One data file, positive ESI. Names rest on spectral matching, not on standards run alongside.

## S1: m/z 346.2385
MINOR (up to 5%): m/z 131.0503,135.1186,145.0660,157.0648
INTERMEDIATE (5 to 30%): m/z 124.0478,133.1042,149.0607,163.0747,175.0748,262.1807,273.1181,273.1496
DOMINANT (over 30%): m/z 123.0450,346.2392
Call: Ion formula C21H32NO3+; adduct and structure open. Estimated probability 0.99. Retention time: 5.8 min.

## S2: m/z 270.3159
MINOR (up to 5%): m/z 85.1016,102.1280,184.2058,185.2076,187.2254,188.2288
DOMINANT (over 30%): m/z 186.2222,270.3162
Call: Ion formula C18H40N+; adduct and structure open. Class: Organonitrogen compounds. Estimated probability 1.00. Retention time: 5.9 min.

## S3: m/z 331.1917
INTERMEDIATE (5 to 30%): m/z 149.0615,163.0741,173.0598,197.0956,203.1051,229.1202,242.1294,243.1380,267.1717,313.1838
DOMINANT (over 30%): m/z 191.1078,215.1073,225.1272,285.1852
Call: The precursor loses CH2O2 (formic acid (or H2O + CO)) to 285.1852. Level 3: C20H26O4 | [M+H]+ | carnosol or isomer | CC1(C)CCCC23C(=O)OC(CC12)c1cc(C(C)C)c(O)c(O)c13. (Lipids and lipid-like molecules / Prenol lipids). Retention time: 6.0 min.

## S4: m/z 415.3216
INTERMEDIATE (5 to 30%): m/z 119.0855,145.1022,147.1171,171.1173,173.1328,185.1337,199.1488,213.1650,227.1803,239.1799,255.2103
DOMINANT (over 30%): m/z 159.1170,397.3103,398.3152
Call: C27H46O5, seen as [M+H-2H2O]+. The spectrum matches trihydroxycholestanoic acid, CC(CCCC(C)C1CCC2C3C(O)CC4CC(O)CCC4(C)C3CC(O)C12C)C(=O)O (MSI level 2). Class: Lipids and lipid-like molecules > Steroids and steroid derivatives. Retention time: 6.0 min.

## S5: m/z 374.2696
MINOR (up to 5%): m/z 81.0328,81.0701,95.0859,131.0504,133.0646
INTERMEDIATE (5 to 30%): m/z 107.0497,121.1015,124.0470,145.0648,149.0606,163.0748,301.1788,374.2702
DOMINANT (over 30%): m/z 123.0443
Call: Ion formula C23H36NO3+; adduct and structure open. Class: Phenols. Estimated probability 1.00. Retention time: 6.4 min.

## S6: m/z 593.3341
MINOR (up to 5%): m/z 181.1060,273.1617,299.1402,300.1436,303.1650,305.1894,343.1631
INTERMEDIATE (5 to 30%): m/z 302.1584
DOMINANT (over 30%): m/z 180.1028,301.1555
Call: Fragment formulas: 301.1555 C17H21N2O3+, 180.1028 C10H14NO2+. Ion formula C33H45N4O6+; adduct and structure open. Class: Tetrapyrroles and derivatives. Estimated probability 1.00. Retention time: 6.5 min.

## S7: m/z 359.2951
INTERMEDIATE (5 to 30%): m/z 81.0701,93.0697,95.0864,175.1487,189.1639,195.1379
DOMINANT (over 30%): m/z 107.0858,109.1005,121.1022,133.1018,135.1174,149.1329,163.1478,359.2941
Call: Fragment formulas: 149.1329 C11H17+, 135.1174 C10H15+. Neutral formula C24H40O3 ([M+H-H2O]+); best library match Lithocholic acid, SMILES C12CCC3C(CCC4(C)C(C(C)CCC(=O)O)CCC34)C1(C)CCC(O)C2. Class: Lipids and lipid-like molecules > Steroids and steroid derivatives. Retention time: 6.8 min.

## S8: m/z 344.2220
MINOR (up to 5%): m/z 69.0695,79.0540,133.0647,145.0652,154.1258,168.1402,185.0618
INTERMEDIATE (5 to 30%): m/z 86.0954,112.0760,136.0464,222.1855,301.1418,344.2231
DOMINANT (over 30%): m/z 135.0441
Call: Main product ions: 222.1855 C14H24NO+, 135.0441 C8H7O2+, 112.0760 C6H10NO+. Level 2: Piperolein B | C21H29NO3 | [M+H]+ | O=C(CCCCCCC=Cc1ccc2c(c1)OCO2)N1CCCCC1. Belongs to Organoheterocyclic compounds > Benzodioxoles. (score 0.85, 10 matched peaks). Retention time: 6.8 min.

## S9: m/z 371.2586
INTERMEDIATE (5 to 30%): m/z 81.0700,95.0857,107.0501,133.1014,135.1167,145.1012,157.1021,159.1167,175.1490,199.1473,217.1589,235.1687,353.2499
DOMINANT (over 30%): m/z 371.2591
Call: Assigned ions: 235.1687 C15H23O2+, 157.1021 C12H13+, 81.0700 C6H9+. C24H35O3+; most likely C24H34O3 as [M+H]+. No structure assigned. Class: Steroids and steroid derivatives. Estimated probability 0.74. Retention time: 6.8 min.
Ranked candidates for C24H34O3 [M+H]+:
CC(CCC(=O)O)C1CCC2C3C(=O)C=C4C=CCCC4(C)C3CCC12C (in silico): 11%
CC12CCC(O)CC1=CC(=O)C1C2CCC2(C)C1CC(O)C2C1=CCCC1: 10%
CC(CCC(=O)O)C1CCC2C3=CC=C4CC(=O)CCC4(C)C3CCC21C: 6%
something else: 73%

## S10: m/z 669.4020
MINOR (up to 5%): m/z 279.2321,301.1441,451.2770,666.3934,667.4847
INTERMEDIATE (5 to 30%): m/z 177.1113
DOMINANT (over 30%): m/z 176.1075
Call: No confident match or formula. Retention time: 6.8 min.

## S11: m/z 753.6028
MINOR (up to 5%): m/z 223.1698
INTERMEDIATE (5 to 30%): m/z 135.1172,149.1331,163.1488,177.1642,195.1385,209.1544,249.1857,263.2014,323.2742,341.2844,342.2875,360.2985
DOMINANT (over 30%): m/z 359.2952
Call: Ion formula C48H81O6+; adduct and structure open. Class: Steroids and steroid derivatives. Estimated probability 1.00. Retention time: 6.8 min.

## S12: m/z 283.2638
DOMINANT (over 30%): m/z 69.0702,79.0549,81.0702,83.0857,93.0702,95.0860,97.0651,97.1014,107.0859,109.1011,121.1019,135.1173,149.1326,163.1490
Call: C18H35O2+; most likely C18H34O2 as [M+H]+. No structure assigned. Class: Fatty Acyls. Estimated probability 0.86. Retention time: 7.0 min.

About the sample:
Species: Homo sapiens
MS platform: maXis
Study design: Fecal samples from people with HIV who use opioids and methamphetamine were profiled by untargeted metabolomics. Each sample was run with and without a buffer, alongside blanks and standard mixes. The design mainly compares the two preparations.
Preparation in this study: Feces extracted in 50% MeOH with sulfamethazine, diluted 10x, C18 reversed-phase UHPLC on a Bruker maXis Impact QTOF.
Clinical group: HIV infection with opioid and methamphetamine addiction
Treatment: no buffer
Method: C18 RP-UHPLC, Bruker maXis Impact
Extract: 50% methanol
Material: feces
Title: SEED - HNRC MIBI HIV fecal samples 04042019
